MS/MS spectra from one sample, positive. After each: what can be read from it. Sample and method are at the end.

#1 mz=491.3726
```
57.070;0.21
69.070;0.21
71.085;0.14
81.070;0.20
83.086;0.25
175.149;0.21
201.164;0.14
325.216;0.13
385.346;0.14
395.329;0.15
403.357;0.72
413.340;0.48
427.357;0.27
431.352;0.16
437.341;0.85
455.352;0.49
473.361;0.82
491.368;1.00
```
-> Unassigned.

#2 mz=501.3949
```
72.081;0.12
81.069;0.10 [C6H9+]
95.085;0.43 [C7H11+]
109.100;0.16 [C8H13+]
121.102;0.09 [C9H13+]
123.117;0.07 [C9H15+]
161.132;0.05 [C12H17+]
231.211;0.06 [C17H27+]
357.278;0.06 [C24H37O2+]
369.279;0.06 [C25H37O2+]
391.290;0.08
393.300;0.11 [C24H41O4+]
405.299;0.06 [C25H41O4+]
407.317;0.07 [C25H43O4+]
465.372;0.26 [C32H49O2+]
466.376;0.05
483.384;0.22 [C32H51O3+]
501.392;1.00 [precursor]
```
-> The ion is C32H53O4+.

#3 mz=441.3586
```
57.070;0.32 [C4H9+]
67.055;0.15
69.070;0.17 [C5H9+]
81.070;0.32 [C6H9+]
83.085;0.17 [C6H11+]
95.086;0.17 [C7H11+]
97.101;0.37 [C7H13+]
109.100;0.30
111.118;0.18 [C8H15+]
155.106;0.14 [C9H15O2+]
189.163;0.14 [C14H21+]
305.249;0.20
323.257;0.79 [C20H35O3+]
359.334;0.20
377.341;1.00 [C25H45O2+]
387.326;0.64 [C26H43O2+]
405.335;0.45 [C26H45O3+]
423.343;0.25
```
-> Likely formula C26H48O5 ([M+H]+, ion C26H49O5+). Likely class: Fatty Acyls.

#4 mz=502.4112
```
57.070;0.11 [C4H9+]
69.070;0.08 [C5H9+]
71.086;0.06 [C5H11+]
81.070;0.10 [C6H9+]
83.086;0.14 [C6H11+]
95.085;0.07 [C7H11+]
97.101;0.15 [C7H13+]
109.101;0.07 [C8H13+]
111.117;0.15 [C8H15+]
141.127;0.07 [C9H17O+]
151.111;0.10 [C10H15O+]
155.106;0.07 [C9H15O2+]
193.159;0.08 [C13H21O+]
245.226;0.17 [C18H29+]
253.252;0.08 [C17H33O+]
263.237;0.37 [C18H31O+]
279.231;0.07
281.247;1.00 [C18H33O2+]
```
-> Likely formula C28H52O6 ([M+NH4]+, ion C28H56NO6+). Likely class: Fatty Acyls.

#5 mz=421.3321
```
55.054;0.20 [C4H7+]
57.070;0.16 [C4H9+]
81.070;0.26 [C6H9+]
83.085;0.21 [C6H11+]
109.101;0.51 [C8H13+]
123.117;0.23 [C9H15+]
147.116;0.19 [C11H15+]
161.132;0.25 [C12H17+]
201.164;0.15 [C15H21+]
231.208;0.23
343.293;0.22
359.295;0.20 [C24H39O2+]
361.310;0.75 [C24H41O2+]
367.299;0.23 [C26H39O+]
375.326;0.51 [C25H43O2+]
385.309;1.00 [C26H41O2+]
403.323;0.78
421.327;0.27 [precursor]
```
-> The ion is C26H45O4+.
Chance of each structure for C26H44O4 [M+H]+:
  Obeticholic acid, CCC1C(O)C2C3CCC(C(C)CCC(=O)O)C3(C)CCC2C2(C)CCC(O)CC12, p=22%
  CC(C)CCCC(C)C1CCC2C3CC(C(=O)O)C(C)(CCC(=O)O)C3CCC12C, p=4%
  other, p=74%

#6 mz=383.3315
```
69.070;0.36 [C5H9+]
81.070;0.50 [C6H9+]
95.086;0.97 [C7H11+]
107.085;0.56 [C8H11+]
109.100;0.99 [C8H13+]
119.085;0.49 [C9H11+]
121.101;0.64 [C9H13+]
123.116;0.37 [C9H15+]
133.100;0.61 [C10H13+]
135.115;0.34
159.117;0.48 [C12H15+]
161.132;0.34 [C12H17+]
175.147;0.37 [C13H19+]
189.163;0.30 [C14H21+]
229.158;0.60 [C16H21O+]
257.226;0.49 [C19H29+]
365.319;0.63 [C27H41+]
383.330;1.00 [precursor]
```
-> The ion is C27H43O+. Likely class: Steroids and steroid derivatives.

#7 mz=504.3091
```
145.998;0.03 [C2H6NNaO3P+]
164.008;0.02 [C2H8NNaO4P+]
195.001;0.02
341.303;0.10 [C21H41O3+]
443.253;0.17 [C21H41NaO6P+]
444.256;0.02
461.263;1.00 [C21H43NaO7P+]
462.268;0.08
504.304;0.23 [precursor]
```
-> C23H48NO7P, seen as [M+Na]+: LPE 18:0. Belongs to lysophosphatidylethanolamine. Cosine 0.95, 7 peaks.

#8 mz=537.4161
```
67.055;0.16 [C5H7+]
81.070;0.30 [C6H9+]
93.070;0.13 [C7H9+]
95.086;0.34 [C7H11+]
101.060;0.14 [C5H9O2+]
109.101;0.22 [C8H13+]
111.044;0.24 [C6H7O2+]
123.116;0.14 [C9H15+]
151.147;0.13 [C11H19+]
223.169;0.17 [C14H23O2+]
279.231;0.33 [C18H31O2+]
293.246;0.31 [C19H33O2+]
389.340;1.00 [C26H45O2+]
405.299;0.21 [C25H41O4+]
465.373;0.24 [C32H49O2+]
483.384;0.22 [C32H51O3+]
501.393;0.63 [C32H53O4+]
519.403;0.28 [C32H55O5+]
```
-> Likely formula C32H56O6 ([M+H]+, ion C32H57O6+).

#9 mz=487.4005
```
69.071;0.15 [C5H9+]
81.070;0.15 [C6H9+]
83.085;0.19 [C6H11+]
95.086;0.13 [C7H11+]
97.064;0.11 [C6H9O+]
97.102;0.20 [C7H13+]
109.101;0.07 [C8H13+]
111.116;0.10 [C8H15+]
125.132;0.07 [C9H17+]
135.117;0.46 [C10H15+]
153.127;1.00 [C10H17O+]
154.131;0.07
171.138;0.84 [C10H19O2+]
245.225;0.15 [C18H29+]
263.236;0.28 [C18H31O+]
281.247;0.33 [C18H33O2+]
416.357;0.10
469.327;0.07
```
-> Likely formula C28H54O6 ([M+H]+, ion C28H55O6+). Likely class: Fatty Acyls.
Chance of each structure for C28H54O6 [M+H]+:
  CCCCCCCCC(O)C(CCCCCCCC(=O)O)OC(=O)CC(C)CCCC(C)(C)O, p=14%
  CCCCCCCCC(OC(=O)CC(C)CCCC(C)(C)O)C(O)CCCCCCCC(=O)O, p=8%
  other, p=78%

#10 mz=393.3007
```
57.070;0.17 [C4H9+]
95.086;0.21 [C7H11+]
133.100;0.18
175.147;0.32
231.209;0.28
259.206;0.15 [C18H27O+]
263.199;0.14 [C17H27O2+]
277.217;0.26 [C18H29O2+]
287.273;0.18 [C21H35+]
291.231;0.18 [C19H31O2+]
297.258;0.27 [C22H33+]
315.269;0.35 [C22H35O+]
329.283;0.23 [C23H37O+]
333.279;0.94 [C22H37O2+]
339.268;0.22 [C24H35O+]
347.295;0.68 [C23H39O2+]
357.277;1.00 [C24H37O2+]
375.289;0.46 [C24H39O3+]
```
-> The ion is C24H41O4+.

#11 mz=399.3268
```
46.065;0.04
57.070;0.07 [C4H9+]
81.070;0.18 [C6H9+]
83.086;0.05 [C6H11+]
95.086;0.07 [C7H11+]
97.064;0.09 [C6H9O+]
99.080;0.06 [C6H11O+]
119.085;0.04 [C9H11+]
121.101;0.05 [C9H13+]
135.115;0.05
149.132;0.09 [C11H17+]
161.096;0.07 [C11H13O+]
163.150;0.05
175.110;0.06
263.237;0.19 [C18H31O+]
271.205;0.04 [C19H27O+]
381.315;0.10 [C27H41O+]
399.325;1.00 [precursor]
```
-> The ion is C27H43O2+. Likely class: Steroids and steroid derivatives.

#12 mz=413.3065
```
81.069;0.05
95.085;0.06 [C7H11+]
97.065;0.03 [C6H9O+]
109.101;0.04
121.101;0.03 [C9H13+]
135.116;0.09 [C10H15+]
161.096;0.06 [C11H13O+]
163.111;0.04 [C11H15O+]
173.096;0.05 [C12H13O+]
175.112;0.04 [C12H15O+]
195.137;0.03 [C12H19O2+]
259.205;0.04 [C18H27O+]
269.190;0.04
277.216;0.44 [C18H29O2+]
367.299;0.18
377.284;0.03 [C27H37O+]
395.293;0.15 [C27H39O2+]
413.304;1.00 [precursor]
```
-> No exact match. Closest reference: a known compound, CC(CCC(=O)O)C1CCC2C3=CC=C4CC(=O)CCC4(C)C3CCC21C ([M+H]+ 371.2581), shifted by +42.0470 (+C3H6). (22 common, 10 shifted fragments) So [M+H]+ of C27H40O3. The scaffold is a hypothesis.

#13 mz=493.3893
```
71.086;0.10 [C5H11+]
83.086;0.12 [C6H11+]
85.101;0.10 [C6H13+]
99.080;0.15 [C6H11O+]
141.126;0.09 [C9H17O+]
305.245;0.09
325.249;0.09
331.263;0.13 [C22H35O2+]
341.282;0.10
343.263;0.39
359.294;0.13 [C24H39O2+]
361.270;0.13
421.345;0.14 [C30H45O+]
429.372;0.15 [C29H49O2+]
439.357;0.51 [C30H47O2+]
457.367;1.00 [C30H49O3+]
458.371;0.15
475.378;0.52 [C30H51O4+]
```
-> The ion is C30H53O5+. Likely class: Fatty Acyls.

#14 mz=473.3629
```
67.054;0.04 [C5H7+]
69.070;0.06 [C5H9+]
81.071;0.06 [C6H9+]
83.086;0.04 [C6H11+]
95.085;0.05 [C7H11+]
105.070;0.03 [C8H9+]
107.087;0.04
123.117;0.05 [C9H15+]
159.117;0.03 [C12H15+]
249.185;0.04 [C16H25O2+]
367.262;0.03
413.340;0.06 [C28H45O2+]
419.330;0.04 [C30H43O+]
427.356;0.04 [C29H47O2+]
437.342;0.19 [C30H45O2+]
455.350;0.10 [C30H47O3+]
456.356;0.03
473.363;1.00 [precursor]
```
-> The ion is C30H49O4+.

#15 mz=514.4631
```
86.096;1.00 [C5H12N+]
87.100;0.03
165.091;0.63 [C10H13O2+]
429.372;0.02
514.461;0.19 [precursor]
```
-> The ion is C34H60NO2+.

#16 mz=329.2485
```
67.055;0.27 [C5H7+]
81.070;0.36 [C6H9+]
93.070;0.36 [C7H9+]
95.086;0.31 [C7H11+]
107.085;0.28 [C8H11+]
109.101;0.21 [C8H13+]
119.085;0.29 [C9H11+]
121.101;0.30 [C9H13+]
131.086;0.26 [C10H11+]
133.101;0.33 [C10H13+]
135.117;0.25 [C10H15+]
145.101;0.25 [C11H13+]
147.117;0.25 [C11H15+]
161.132;0.28 [C12H17+]
163.148;0.17 [C12H19+]
173.132;0.22 [C13H17+]
175.148;0.19 [C13H19+]
329.247;1.00 [precursor]
```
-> The ion is C22H33O2+. Likely class: Fatty Acyls.

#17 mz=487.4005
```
57.070;0.30 [C4H9+]
69.070;0.45 [C5H9+]
71.086;0.23 [C5H11+]
81.070;0.34 [C6H9+]
83.086;0.48 [C6H11+]
95.085;0.24 [C7H11+]
97.101;0.54 [C7H13+]
109.101;0.18 [C8H13+]
111.116;0.27 [C8H15+]
135.116;0.25 [C10H15+]
141.126;0.19 [C9H17O+]
153.127;0.85 [C10H17O+]
171.137;0.47 [C10H19O2+]
179.143;0.19 [C12H19O+]
245.226;0.55 [C18H29+]
253.252;0.20 [C17H33O+]
263.236;0.64 [C18H31O+]
281.247;1.00 [C18H33O2+]
```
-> Likely formula C28H54O6 ([M+H]+, ion C28H55O6+). Likely class: Fatty Acyls.
Chance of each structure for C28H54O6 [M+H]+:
  CCCCCCCCC(O)C(CCCCCCCC(=O)O)OC(=O)CC(C)CCCC(C)(C)O, p=14%
  CCCCCCCCC(OC(=O)CC(C)CCCC(C)(C)O)C(O)CCCCCCCC(=O)O, p=8%
  other, p=78%

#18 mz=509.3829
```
46.065;0.01
57.070;0.01 [C4H9+]
104.106;0.01
121.100;0.01
184.073;0.01
193.123;0.01 [C12H17O2+]
228.127;0.01
321.239;0.01 [C18H34NaO3+]
339.251;0.16 [C18H36NaO4+]
340.254;0.01
343.261;0.01
378.271;0.01
439.355;0.02
457.366;0.02
474.366;0.01
475.376;0.01
491.368;0.01 [C28H52NaO5+]
509.381;1.00 [precursor]
```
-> Likely formula C28H54O6 ([M+Na]+, ion C28H54NaO6+). Likely class: Fatty Acyls. Another ion of the same compound would help confirm this.

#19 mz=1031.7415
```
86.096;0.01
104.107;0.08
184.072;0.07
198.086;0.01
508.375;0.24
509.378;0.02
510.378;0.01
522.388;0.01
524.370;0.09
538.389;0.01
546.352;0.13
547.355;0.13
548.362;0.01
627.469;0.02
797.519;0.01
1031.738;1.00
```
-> Unknown.

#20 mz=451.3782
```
57.070;0.13 [C4H9+]
69.070;0.18 [C5H9+]
71.086;0.13 [C5H11+]
81.070;0.27 [C6H9+]
83.085;0.19 [C6H11+]
95.086;0.24 [C7H11+]
97.101;0.13 [C7H13+]
109.102;0.26 [C8H13+]
121.102;0.19 [C9H13+]
123.116;0.15 [C9H15+]
137.131;0.14
179.180;0.15 [C13H23+]
349.273;0.16 [C22H37O3+]
397.344;0.23
405.335;0.47 [C26H45O3+]
405.371;0.46 [C27H49O2+]
415.356;1.00 [C28H47O2+]
433.368;0.21 [C28H49O3+]
```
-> Ion formula probably C28H51O4+.

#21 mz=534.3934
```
86.096;0.05 [C5H12N+]
104.107;1.00 [C5H14NO+]
184.073;0.06 [C5H15NO4P+]
534.391;0.65 [precursor]
```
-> The ion is C28H57NO6P+. Likely class: Glycerophospholipids.

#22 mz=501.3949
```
83.086;0.06 [C6H11+]
95.086;0.45 [C7H11+]
109.102;0.10 [C8H13+]
121.100;0.10 [C9H13+]
123.116;0.08 [C9H15+]
133.101;0.06 [C10H13+]
231.211;0.08 [C17H27+]
249.183;0.06
353.246;0.06
355.266;0.08
357.278;0.12 [C24H37O2+]
369.274;0.06
391.286;0.05
393.297;0.07
405.298;0.07
465.372;0.26 [C32H49O2+]
483.382;0.22 [C32H51O3+]
501.391;1.00 [precursor]
```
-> The ion is C32H53O4+.

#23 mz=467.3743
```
71.086;0.29 [C5H11+]
81.071;0.20
95.085;0.14 [C7H11+]
99.080;0.45 [C6H11O+]
109.101;0.15 [C8H13+]
141.128;0.16 [C9H17O+]
189.164;0.10 [C14H21+]
277.218;0.12
305.247;0.10 [C20H33O2+]
315.265;0.17
317.248;0.54
389.340;0.10 [C26H45O2+]
395.331;0.24 [C28H43O+]
403.356;0.19 [C27H47O2+]
413.341;0.94 [C28H45O2+]
431.351;1.00 [C28H47O3+]
432.354;0.11
449.362;0.13 [C28H49O4+]
```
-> The ion is C28H51O5+.

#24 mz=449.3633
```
71.086;0.14 [C5H11+]
95.085;0.14 [C7H11+]
99.080;0.29 [C6H11O+]
119.086;0.13 [C9H11+]
141.127;0.17 [C9H17O+]
175.148;0.12 [C13H19+]
305.246;0.12
315.269;0.13 [C22H35O+]
317.246;0.29 [C21H33O2+]
385.346;0.12 [C27H45O+]
389.341;0.31 [C26H45O2+]
395.330;0.17 [C28H43O+]
403.356;0.47 [C27H47O2+]
413.340;0.82 [C28H45O2+]
414.339;0.12
431.350;1.00 [C28H47O3+]
432.354;0.15
449.357;0.38 [precursor]
```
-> The ion is C28H49O4+.

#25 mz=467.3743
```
57.070;0.05 [C4H9+]
71.086;0.06 [C5H11+]
81.070;0.05 [C6H9+]
95.086;0.05 [C7H11+]
135.116;0.04 [C10H15+]
149.132;0.05 [C11H17+]
261.259;0.04
277.213;0.05
287.236;0.05
291.233;0.06
305.246;0.06 [C20H33O2+]
319.262;0.04
333.279;0.04 [C22H37O2+]
385.345;0.05 [C27H45O+]
403.356;1.00 [C27H47O2+]
404.361;0.07
413.342;0.19 [C28H45O2+]
431.353;0.25 [C28H47O3+]
```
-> Likely formula C28H50O5 ([M+H]+, ion C28H51O5+).

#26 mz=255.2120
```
55.055;0.75 [C4H7+]
69.070;0.89 [C5H9+]
81.070;0.31 [C6H9+]
93.069;0.32 [C7H9+]
95.084;0.34
105.069;0.31
107.085;0.64 [C8H11+]
119.085;0.44 [C9H11+]
133.100;0.31 [C10H13+]
143.086;0.35 [C11H11+]
157.101;1.00 [C12H13+]
159.116;0.38 [C12H15+]
171.116;0.85
173.133;0.49 [C13H17+]
185.131;0.88
199.148;0.73 [C15H19+]
213.164;0.33 [C16H21+]
255.210;0.68 [precursor]
```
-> The ion is C19H27+.

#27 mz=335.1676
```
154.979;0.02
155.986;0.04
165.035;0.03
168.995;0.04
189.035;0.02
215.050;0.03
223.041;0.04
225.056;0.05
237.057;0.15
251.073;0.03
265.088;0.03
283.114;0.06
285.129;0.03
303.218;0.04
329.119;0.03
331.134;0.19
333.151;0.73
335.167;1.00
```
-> Unassigned.

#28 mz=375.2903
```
57.070;0.31 [C4H9+]
95.085;0.19 [C7H11+]
119.085;0.22 [C9H11+]
147.116;0.18 [C11H15+]
161.133;0.18 [C12H17+]
175.148;0.44 [C13H19+]
227.178;0.23
231.209;0.62
273.221;0.17 [C19H29O+]
277.215;0.26 [C18H29O2+]
291.232;0.49 [C19H31O2+]
297.259;0.39
315.268;0.35 [C22H35O+]
329.285;0.34 [C23H37O+]
331.261;0.32
339.269;0.29 [C24H35O+]
357.278;1.00 [C24H37O2+]
375.289;0.17 [precursor]
```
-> The ion is C24H39O3+.

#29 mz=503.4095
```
57.070;0.04 [C4H9+]
67.054;0.06 [C5H7+]
81.070;0.05 [C6H9+]
95.086;1.00 [C7H11+]
109.100;0.08 [C8H13+]
121.101;0.39 [C9H13+]
277.215;0.04 [C18H29O2+]
347.291;0.05
357.279;0.09 [C24H37O2+]
359.296;0.05
371.293;0.08 [C25H39O2+]
393.300;0.09 [C24H41O4+]
407.315;0.10 [C25H43O4+]
449.376;0.05 [C32H49O+]
467.387;0.26 [C32H51O2+]
468.390;0.05
485.398;0.16 [C32H53O3+]
503.408;0.43 [precursor]
```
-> The ion is C32H55O4+.

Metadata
Organism: Homo sapiens
MS platform: 6545 Q-TOF LC/MS
Study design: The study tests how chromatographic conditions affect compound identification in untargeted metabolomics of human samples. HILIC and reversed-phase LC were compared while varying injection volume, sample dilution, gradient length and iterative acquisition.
Dose: 40 uL injection
Dataset: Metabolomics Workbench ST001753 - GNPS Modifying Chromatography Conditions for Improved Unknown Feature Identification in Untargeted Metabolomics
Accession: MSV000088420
